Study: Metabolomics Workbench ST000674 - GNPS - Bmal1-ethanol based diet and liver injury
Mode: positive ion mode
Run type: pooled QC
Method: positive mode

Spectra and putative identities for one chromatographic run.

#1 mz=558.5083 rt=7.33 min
285.243:278[C17H33O3+] 313.274:272[C19H37O3+] 523.470:999 541.486:41[C33H65O5+ loss of NH3] 558.510:166[C33H68NO5+ (precursor)]
Result: Head-group and chain ions give diacylglycerol: DG 14:0_16:0, C33H64O5, [M+NH4]+.

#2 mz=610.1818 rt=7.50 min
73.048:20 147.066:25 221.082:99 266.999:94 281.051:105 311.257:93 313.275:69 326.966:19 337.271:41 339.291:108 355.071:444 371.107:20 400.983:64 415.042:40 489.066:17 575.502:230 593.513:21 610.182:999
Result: Unassigned.

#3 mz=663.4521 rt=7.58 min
327.078:16 383.141:39[C22H24O4P+] 439.203:114[C26H32O4P+] 495.265:390[C30H40O4P+ loss of C12H24] 551.327:379[C34H48O4P+ loss of C8H16] 607.391:464[C38H56O4P+ loss of C4H8] 663.454:999[C42H64O4P+ (precursor)]
Result: Level 2: Tris(2,4-di-tert-butylphenyl)phosphate | C42H63O4P | [M+H]+ | CC(C)(C)c1ccc(OP(=O)(Oc2ccc(C(C)(C)C)cc2C(C)(C)C)Oc2ccc(C(C)(C)C)cc2C(C)(C)C)c(C(C)(C)C)c1

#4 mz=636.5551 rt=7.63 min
263.237:34 337.274:573[C21H37O3+] 339.290:644[C21H39O3+] 601.518:999[C39H69O4+ loss of H2O + NH3] 619.528:246[C39H71O5+ loss of NH3] 636.556:453[C39H74NO5+ (precursor)]
Result: [M+NH4]+ of DG 18:1_18:2, C39H70O5 (rule-based lipid annotation). Double-bond positions are not determined.

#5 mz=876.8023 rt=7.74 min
184.074:125 577.518:524[C37H69O4+] 603.533:239[C39H71O4+] 788.610:138 789.617:999 818.643:41 876.797:649[C55H106NO6+ (precursor)]
Result: Lipid: TG 52:2 (C55H102O6, [M+NH4]+).
